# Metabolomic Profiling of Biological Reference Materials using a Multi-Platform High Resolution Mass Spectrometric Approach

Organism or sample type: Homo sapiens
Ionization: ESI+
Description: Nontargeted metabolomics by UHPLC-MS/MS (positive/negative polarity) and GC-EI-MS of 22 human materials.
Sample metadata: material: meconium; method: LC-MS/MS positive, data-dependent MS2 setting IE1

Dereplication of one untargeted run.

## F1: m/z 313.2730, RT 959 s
55.0546	1	C4H7+
57.0337	9	C3H5O+
57.0702	26	C4H9+
67.0542	4	C5H7+
69.0700	6	C5H9+
71.0856	24	C5H11+
81.0699	10	C6H9+
83.0855	9	C6H11+
85.1011	16	C6H13+
89.0597	1
95.0855	14	C7H11+
97.1012	5	C7H13+
109.1012	10	C8H13+
123.1168	3	C9H15+
137.1324	2	C10H17+
239.2380	5
257.2466	8	C16H33O2+ (C3H4O lost)
313.2736	100	precursor
Call: The ion is C19H37O3+. Class: Glycerolipids. Estimated probability 1.00.

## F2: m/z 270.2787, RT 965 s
51.9752	1
57.0701	7	C4H9+
71.0855	8	C5H11+
92.0800	3
158.1540	24	C9H20NO+
192.1778	1
270.2790	100	precursor
Call: Ion C17H36NO+, likely [M+H]+ of C17H35NO; structure open. Estimated probability 0.97.
Possible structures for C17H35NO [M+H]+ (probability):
- N,N-bis(2-ethylhexyl)formamide, CCCCC(CC)CN(C=O)CC(CC)CCCC (28%)
- N,N-dioctylformamide, CCCCCCCCN(C=O)CCCCCCCC (6%)
- N-octylnonanamide, CCCCCCCCNC(=O)CCCCCCCC (4%)
- none of these (62%)

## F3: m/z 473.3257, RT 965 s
95.0856	14	C7H11+
109.1017	15	C8H13+
137.0962	12	C9H13O+
149.1324	15	C11H17+
151.0753	88	C9H11O2+
165.0910	100	C10H13O2+
175.0749	12	C11H11O2+
177.0906	18	C11H13O2+
184.0737	13	C9H12O4+•
191.1066	21	C12H15O2+
203.1067	52	C13H15O2+
205.1224	28	C13H17O2+
221.1173	19	C13H17O3+
231.1386	17	C15H19O2+
409.3090	25	C28H41O2+ (CH2O2 + H2O lost)
437.3044	45	C29H41O3+ (2 H2O lost)
455.3166	34	C29H43O4+ (H2O lost)
473.3306	21	precursor
Call: The ion is C29H45O5+. Estimated probability 1.00.

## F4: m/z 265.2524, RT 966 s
57.0702	5	C4H9+
67.0543	6	C5H7+
69.0702	14	C5H9+
71.0855	5	C5H11+
81.0698	17	C6H9+
83.0855	21	C6H11+
95.0856	21	C7H11+
97.0649	5	C6H9O+
97.1012	13	C7H13+
107.0854	6	C8H11+
109.1013	15	C8H13+
111.1165	9	C8H15+
121.1012	21	C9H13+
123.1166	10	C9H15+
135.1171	26	C10H15+
149.1327	13	C11H17+
247.2415	25	C18H31+ (H2O lost)
265.2520	100	precursor
Call: The ion is C18H33O+. Class: Fatty Acyls. May be an in-source fragment. Estimated probability 1.00.

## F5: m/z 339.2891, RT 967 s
55.0546	8	C4H7+
57.0339	6	C3H5O+
57.0702	9	C4H9+
67.0543	7	C5H7+
69.0699	18	C5H9+
71.0856	7	C5H11+
81.0700	12	C6H9+
83.0856	24	C6H11+
95.0856	18	C7H11+
97.1011	22	C7H13+
109.1012	11	C8H13+
111.1166	6	C8H15+
121.1012	11	C9H13+
135.1172	8	C10H15+
149.1320	6	C11H17+
247.2432	5
265.2528	14	C18H33O+ (C3H6O2 lost)
339.2894	100	precursor
Call: Ion C21H39O3+, likely [M+H-H2O]+ of C21H40O4; structure open. Class: Glycerolipids. Estimated probability 0.97.

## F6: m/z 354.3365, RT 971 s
57.0702	50	C4H9+
69.0700	63	C5H9+
71.0856	28	C5H11+
81.0697	42	C6H9+
83.0854	94	C6H11+
85.1011	19	C6H13+
95.0858	38	C7H11+
97.1012	100	C7H13+
109.1014	23	C8H13+
111.1169	62	C8H15+
116.0706	34	C5H10NO2+
121.1011	20	C9H13+
123.1170	21	C9H15+
301.2889	22
309.3142	20
319.2997	64	C22H39O+ (H2O + NH3 lost)
337.3090	21	C22H41O2+ (NH3 lost)
354.3349	30	precursor
Call: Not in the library, but it fragments like FA 22:1 amide offset by +15.9949 = +O. Formula C22H43NO2, [M+H]+. The link is tentative.

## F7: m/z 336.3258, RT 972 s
69.0700	25	C5H9+
81.0700	39	C6H9+
83.0855	33	C6H11+
95.0855	48	C7H11+
97.1013	34	C7H13+
100.0756	14	C5H10NO+
109.1012	36	C8H13+
111.1169	19	C8H15+
114.0914	16	C6H12NO+
121.1011	21	C9H13+
123.1170	26	C9H15+
128.1071	14	C7H14NO+
135.1170	22	C10H15+
149.1325	14	C11H17+
161.1328	14	C12H17+
301.2892	53	C22H37+ (H2O + NH3 lost)
319.2995	100	C22H39O+ (NH3 lost)
336.3262	75	precursor
Call: The ion is C22H42NO+. Estimated probability 0.98.

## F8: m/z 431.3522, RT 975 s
57.0702	14	C4H9+
71.0856	15	C5H11+
81.0697	6	C6H9+
85.1013	9	C6H13+
95.0856	7	C7H11+
111.1159	7	C8H15+
151.0754	10	C9H11O2+
165.0543	9	C9H9O3+
165.0909	8	C10H13O2+
167.0703	100	C9H11O3+
179.1063	7	C11H15O2+
184.0719	6
189.0906	7	C12H13O2+
193.0859	11	C11H13O3+
207.1017	17	C12H15O3+
221.1170	10	C13H17O3+
413.3405	11	C28H45O2+ (H2O lost)
431.3520	67	precursor
Call: The ion is C28H47O3+. Estimated probability 0.99.

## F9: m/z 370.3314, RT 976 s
57.0702	7	C4H9+
71.0856	5	C5H11+
86.0964	92	C5H12N+
95.0854	6	C7H11+
132.1020	100	C6H14NO2+
184.0730	24
Call: Ion C22H44NO3+, likely [M+H]+ of C22H43NO3; structure open. Class: Carboxylic acids and derivatives. Estimated probability 0.97.
Possible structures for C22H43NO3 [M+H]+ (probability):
- Leu-C16:0, CCCCCCCCCCCCCCCC(=O)NC(CC(C)C)C(=O)O (30%)
- N-Palmitoyl isoleucine, CCCCCCCCCCCCCCCC(=O)NC(C(=O)O)C(C)CC (9%)
- none of these (61%)

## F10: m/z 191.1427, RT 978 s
81.0698	10	C6H9+
91.0542	4	C7H7+
93.0699	11	C7H9+ (C6H10O lost)
95.0854	6	C7H11+ (C6H8O lost)
107.0856	12	C8H11+ (C5H8O lost)
108.9042	12
109.1011	4	C8H13+ (C5H6O lost)
131.0855	10	C10H11+ (C3H8O lost)
135.0803	26	C9H11O+ (C4H8 lost)
145.1013	8	C11H13+ (C2H6O lost)
147.1165	9	C11H15+ (C2H4O lost)
149.9308	8
163.1121	14	C11H15O+ (C2H4 lost)
163.1474	5	C12H19+ (CO lost)
173.0961	17
173.1325	57	C13H17+ (H2O lost)
176.0833	8
191.1427	100	precursor
Call: The ion is C13H19O+. Estimated probability 1.00.

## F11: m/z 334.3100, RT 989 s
67.0543	15	C5H7+
69.0701	6	C5H9+
81.0699	34	C6H9+
83.0855	10	C6H11+
95.0855	45	C7H11+
97.1012	7	C7H13+
109.1012	33	C8H13+
121.1012	14	C9H13+
123.1168	28	C9H15+
135.1170	17	C10H15+
137.1325	16	C10H17+
149.1327	10	C11H17+
151.1480	8	C11H19+
163.1485	6	C12H19+
173.1326	6	C13H17+
299.2735	12	C22H35+ (H2O + NH3 lost)
317.2836	100	C22H37O+ (NH3 lost)
334.3101	64	precursor
Call: The ion is C22H40NO+. Estimated probability 1.00.

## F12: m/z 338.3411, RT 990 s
57.0702	24	C4H9+
69.0700	25	C5H9+
71.0857	13	C5H11+
81.0699	20	C6H9+
83.0855	37	C6H11+
95.0856	21	C7H11+
97.1012	28	C7H13+
109.1011	12	C8H13+
111.1171	23	C8H15+
114.0916	12	C6H12NO+
121.1012	10	C9H13+
123.1168	14	C9H15+
128.1070	11	C7H14NO+
135.1170	14	C10H15+
149.1327	16	C11H17+
303.3036	34	C22H39+ (H2O + NH3 lost)
321.3155	36	C22H41O+ (NH3 lost)
338.3410	100	precursor
Call: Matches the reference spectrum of FA 22:1 amide: C22H43NO, ion [M+H]+. The chain is known only by its carbons and double bonds. Belongs to fatty acid amide.

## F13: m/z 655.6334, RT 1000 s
62.0603	71	C2H8NO+
184.0734	5
311.2939	10	C20H39O2+
328.3207	100	C20H42NO2+
Call: The ion is C40H83N2O4+. Class: Organonitrogen compounds. Estimated probability 0.99.

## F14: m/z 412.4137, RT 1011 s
57.0702	5	C4H9+
62.0603	100	C2H8NO+
184.0733	20
394.4053	5	C26H52NO+ (H2O lost)
395.3859	11
412.4139	26	precursor
Call: NAE 24:0, C26H53NO2, [M+H]+; N-acylethanolamine by its class-specific fragments.

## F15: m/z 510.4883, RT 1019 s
57.0703	5	C4H9+
76.9735	4
79.9601	5
82.0392	5
90.1067	6
104.1071	11
106.9455	6
138.0333	5
161.9282	5
184.0723	14
224.2366	6	C15H30N+
227.8015	5
236.2368	99	C16H30N+
252.2682	9	C17H34N+
254.2475	16	C16H32NO+
264.2686	100	C18H34N+
282.2794	15	C18H36NO+
492.4768	15	C32H62NO2+ (H2O lost)
Call: ceramide; Cer 32:1;O2; C32H63NO3; [M+H]+.

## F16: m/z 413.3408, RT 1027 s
57.0702	8	C4H9+
62.0603	7
71.0858	8	C5H11+
81.0697	6	C6H9+
83.0856	8	C6H11+
95.0857	12	C7H11+
97.1013	8	C7H13+
109.1014	10	C8H13+
123.1166	13	C9H15+
151.0755	100	C9H11O2+
165.0901	7	C10H13O2+
177.0908	15	C11H13O2+
184.0734	12
191.1066	21	C12H15O2+
203.1067	8	C13H15O2+
377.3203	17	C28H41+ (2 H2O lost)
395.3315	52	C28H43O+ (H2O lost)
413.3430	54	precursor
Call: The ion is C28H45O2+. Estimated probability 0.91.

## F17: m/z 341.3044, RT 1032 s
55.0546	2	C4H7+
57.0337	8	C3H5O+
57.0702	21	C4H9+
67.0543	3	C5H7+
71.0856	22	C5H11+
76.0657	2
81.0701	7	C6H9+
83.0855	7	C6H11+
85.1011	14	C6H13+
95.0857	14	C7H11+
97.1013	6	C7H13+
99.1168	2	C7H15+
109.1012	7	C8H13+
111.1167	5	C8H15+
123.1177	4	C9H15+
177.9545	2
285.2795	7	C18H37O2+ (C3H4O lost)
341.3050	100	precursor
Call: The ion is C21H41O3+. Class: Glycerolipids. Estimated probability 1.00.

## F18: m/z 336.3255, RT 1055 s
57.0702	11	C4H9+
67.0545	15	C5H7+
69.0701	20	C5H9+
81.0699	29	C6H9+
83.0855	30	C6H11+
95.0855	34	C7H11+
97.1012	29	C7H13+
109.1012	29	C8H13+
111.1167	9	C8H15+
114.0914	9	C6H12NO+
121.1012	14	C9H13+
123.1165	16	C9H15+
135.1172	15	C10H15+
137.1324	12	C10H17+
149.1328	11	C11H17+
301.2889	40	C22H37+ (H2O + NH3 lost)
319.2994	100	C22H39O+ (NH3 lost)
336.3259	65	precursor
Call: The ion is C22H42NO+. Estimated probability 1.00.

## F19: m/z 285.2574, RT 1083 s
81.0700	5	C6H9+
83.0854	5	C6H11+
95.0855	8	C7H11+
109.1014	10	C8H13+
121.1010	6	C9H13+
123.1168	6	C9H15+
133.1011	6	C10H13+
135.1167	16	C10H15+
147.1170	7	C11H15+
149.1325	13	C11H17+
161.1328	11	C12H17+
163.1479	7	C12H19+
175.1483	15	C13H19+
189.1634	16	C14H21+ (C7H12 lost)
203.1794	14	C15H23+ (C6H10 lost)
215.1791	5	C16H23+ (C5H10 lost)
267.1743	6
285.2574	100	precursor
Call: The ion is C21H33+. Class: Steroids and steroid derivatives. Estimated probability 1.00.
Possible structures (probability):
- pregnanediol, CC(O)C1CCC2C3CCC4CC(O)CCC4(C)C3CCC12C as [M+H-2H2O]+ (23%)
- 5alpha-pregnene-3beta-ol, C=CC1CCC2C3CCC4CC(O)CCC4(C)C3CCC12C as [M+H-H2O]+ (4%)
- none of these (73%)

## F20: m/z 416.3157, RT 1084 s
76.0394	100	C2H6NO2+
81.0699	10	C6H9+
85.0648	17	C5H9O+
95.0859	8	C7H11+
135.1167	9	C10H15+
137.1323	7	C10H17+
149.1328	7	C11H17+
159.1171	7	C12H15+
161.1322	12	C12H17+
177.1635	7	C13H21+
201.1636	10	C15H21+
213.1634	14	C16H21+
229.1942	10	C17H25+
264.8742	8
323.2735	68	C24H35+ (C2H7NO3 lost)
341.2845	44	C24H37O+ (C2H5NO2 lost)
398.3143	7
416.3165	82	precursor
Call: The ion is C26H42NO3+. Class: Steroids and steroid derivatives. Estimated probability 1.00.
